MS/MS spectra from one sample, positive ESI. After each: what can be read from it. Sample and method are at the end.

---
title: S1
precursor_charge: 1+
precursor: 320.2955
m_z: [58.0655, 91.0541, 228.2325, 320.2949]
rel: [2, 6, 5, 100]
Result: Ion C21H38NO+, likely [M]+ of C21H38NO; structure open. Likely class: Benzene and substituted derivatives.
Fragment ions: 58.0655: C3H8N+; 91.0541: C7H7+; 228.2325: C14H30NO+ (loss of C7H8); 320.2949: C21H38NO+ (precursor)
Possible structures for C21H38NO [M]+ (probability): benzyl-(12-hydroxydodecyl)-dimethylazanium, C[N+](C)(CCCCCCCCCCCCO)Cc1ccccc1 0.48; benzyl-(2-hydroxydodecyl)-dimethylazanium, CCCCCCCCCCC(O)C[N+](C)(C)Cc1ccccc1 0.12; benzyl-(11-hydroxydodecyl)-dimethylazanium, CC(O)CCCCCCCCCC[N+](C)(C)Cc1ccccc1 0.10; other 0.30

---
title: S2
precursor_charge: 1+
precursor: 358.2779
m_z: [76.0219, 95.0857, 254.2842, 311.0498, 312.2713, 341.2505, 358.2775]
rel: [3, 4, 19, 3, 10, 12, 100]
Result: Ion C20H40NO2S+, likely [M+H]+ of C20H39NO2S; structure open. Likely class: Carboxylic acids and derivatives.
Fragment ions: 76.0219: C2H6NS+; 95.0857: C7H11+; 254.2842: C17H36N+; 312.2713: C19H38NS+ (loss of CH2O2); 341.2505: C20H37O2S+ (loss of NH3); 358.2775: C20H40NO2S+ (precursor)
Possible structures for C20H39NO2S [M+H]+ (probability): CCCCCCCCCCCCCCCCC1NC(C(=O)O)CS1 (in silico) 0.14; CCCCCCCCC=CCCCCCCCNC(CS)C(=O)O (in silico) 0.06; other 0.80

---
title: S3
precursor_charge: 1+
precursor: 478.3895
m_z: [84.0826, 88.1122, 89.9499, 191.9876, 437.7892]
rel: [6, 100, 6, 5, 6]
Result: Composition C29H52NO4+; not identified further. Likely class: Steroids and steroid derivatives.
Fragment ions: 88.1122: C5H14N+

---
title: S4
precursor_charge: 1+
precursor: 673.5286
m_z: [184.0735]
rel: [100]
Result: Ion C37H74N2O6P+, likely [M+H]+ of C37H73N2O6P; structure open. Likely class: Sphingolipids.
Fragment ions: 184.0735: C5H15NO4P+

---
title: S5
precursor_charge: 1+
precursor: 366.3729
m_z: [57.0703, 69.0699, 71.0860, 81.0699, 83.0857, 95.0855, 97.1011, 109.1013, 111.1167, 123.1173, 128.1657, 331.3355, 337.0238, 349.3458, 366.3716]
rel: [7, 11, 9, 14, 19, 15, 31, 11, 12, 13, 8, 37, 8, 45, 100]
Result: Composition C24H48NO+; not identified further.
Fragment ions: 57.0703: C4H9+; 69.0699: C5H9+; 71.0860: C5H11+; 81.0699: C6H9+; 83.0857: C6H11+; 95.0855: C7H11+; 97.1011: C7H13+; 109.1013: C8H13+; 111.1167: C8H15+; 123.1173: C9H15+; 331.3355: C24H43+ (loss of H2O + NH3); 349.3458: C24H45O+ (loss of NH3); 366.3716: C24H48NO+ (precursor)

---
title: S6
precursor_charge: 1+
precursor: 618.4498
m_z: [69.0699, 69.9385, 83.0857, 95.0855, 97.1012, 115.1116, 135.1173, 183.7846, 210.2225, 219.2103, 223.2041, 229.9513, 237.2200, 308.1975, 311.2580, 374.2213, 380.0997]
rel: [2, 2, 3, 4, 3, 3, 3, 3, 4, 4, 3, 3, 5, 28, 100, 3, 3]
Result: Ion C33H65NO7P+; neutral C33H64NO7P, RDBE 3; structure open.
Fragment ions: 308.1975: C14H31NO4P+; 311.2580: C19H35O3+

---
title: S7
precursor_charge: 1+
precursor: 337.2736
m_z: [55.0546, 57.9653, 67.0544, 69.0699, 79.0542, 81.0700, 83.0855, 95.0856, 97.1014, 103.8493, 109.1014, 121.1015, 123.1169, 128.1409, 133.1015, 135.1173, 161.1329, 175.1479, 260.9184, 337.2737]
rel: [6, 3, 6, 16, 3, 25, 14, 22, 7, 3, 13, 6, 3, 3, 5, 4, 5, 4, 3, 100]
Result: Composition C21H37O3+; not identified further.
Fragment ions: 55.0546: C4H7+; 67.0544: C5H7+; 69.0699: C5H9+; 79.0542: C6H7+; 81.0700: C6H9+; 83.0855: C6H11+; 95.0856: C7H11+; 97.1014: C7H13+; 109.1014: C8H13+; 121.1015: C9H13+; 123.1169: C9H15+; 133.1015: C10H13+; 135.1173: C10H15+; 161.1329: C12H17+; 175.1479: C13H19+; 337.2737: C21H37O3+ (precursor)

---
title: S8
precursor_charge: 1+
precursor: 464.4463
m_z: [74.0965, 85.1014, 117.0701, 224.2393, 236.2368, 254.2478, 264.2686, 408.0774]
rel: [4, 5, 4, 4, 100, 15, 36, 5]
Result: [M+H-H2O]+ of Cer 30:1;O2, C30H59NO3 (rule-based lipid annotation).
Fragment ions: 74.0965: C4H12N+; 85.1014: C6H13+; 236.2368: C16H30N+; 254.2478: C16H32NO+; 264.2686: C18H34N+

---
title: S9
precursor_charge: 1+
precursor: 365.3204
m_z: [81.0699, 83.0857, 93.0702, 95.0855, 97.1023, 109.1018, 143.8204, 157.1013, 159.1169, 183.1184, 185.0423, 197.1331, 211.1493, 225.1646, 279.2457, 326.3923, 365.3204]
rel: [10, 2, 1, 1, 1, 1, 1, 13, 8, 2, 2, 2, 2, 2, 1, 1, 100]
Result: Level 4: C27H41+.
Fragment ions: 81.0699: C6H9+; 83.0857: C6H11+; 93.0702: C7H9+; 95.0855: C7H11+; 97.1023: C7H13+; 109.1018: C8H13+; 157.1013: C12H13+; 159.1169: C12H15+; 197.1331: C15H17+; 211.1493: C16H19+; 225.1646: C17H21+; 365.3204: C27H41+ (precursor)

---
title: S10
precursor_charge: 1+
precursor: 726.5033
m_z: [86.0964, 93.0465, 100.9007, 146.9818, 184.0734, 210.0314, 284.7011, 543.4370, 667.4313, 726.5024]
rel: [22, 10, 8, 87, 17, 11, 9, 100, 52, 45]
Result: Lipid PC 30:1 (C38H74NO8P, [M+Na]+); chains and positions are not fixed.
Fragment ions: 86.0964: C5H12N+; 146.9818: C2H5NaO4P+; 543.4370: C33H60NaO4+; 667.4313: C35H65NaO8P+ (loss of C3H9N); 726.5024: C38H74NNaO8P+ (precursor)

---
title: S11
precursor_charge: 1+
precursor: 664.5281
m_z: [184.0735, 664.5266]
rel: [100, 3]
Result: Level 3: PC O-28:0 | C36H74NO7P | [M+H]+.
Fragment ions: 184.0735: C5H15NO4P+; 664.5266: C36H75NO7P+ (precursor)

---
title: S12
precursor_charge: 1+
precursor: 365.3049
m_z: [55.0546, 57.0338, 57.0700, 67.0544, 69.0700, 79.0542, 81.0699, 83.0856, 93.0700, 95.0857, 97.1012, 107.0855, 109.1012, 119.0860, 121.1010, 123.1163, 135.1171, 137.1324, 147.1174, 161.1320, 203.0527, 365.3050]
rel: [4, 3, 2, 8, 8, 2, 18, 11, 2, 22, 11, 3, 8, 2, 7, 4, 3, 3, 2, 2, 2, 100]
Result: Best ion formula, uncertain: C23H41O3+.
Fragment ions: 55.0546: C4H7+; 57.0338: C3H5O+; 57.0700: C4H9+; 67.0544: C5H7+; 69.0700: C5H9+; 79.0542: C6H7+; 81.0699: C6H9+; 83.0856: C6H11+; 93.0700: C7H9+; 95.0857: C7H11+; 97.1012: C7H13+; 107.0855: C8H11+; 109.1012: C8H13+; 119.0860: C9H11+; 121.1010: C9H13+; 123.1163: C9H15+; 135.1171: C10H15+; 137.1324: C10H17+; 147.1174: C11H15+; 161.1320: C12H17+; 365.3050: C23H41O3+ (precursor)

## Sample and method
Source: Homo sapiens
Acquired on: Thermo Q Exactive Orbitrap
Strain: LNCaP AI
Extract: butanol-methanol (1:1)
Material: LNCaP AI cells
Method: positive polarity, reversed-phase C18
Sample: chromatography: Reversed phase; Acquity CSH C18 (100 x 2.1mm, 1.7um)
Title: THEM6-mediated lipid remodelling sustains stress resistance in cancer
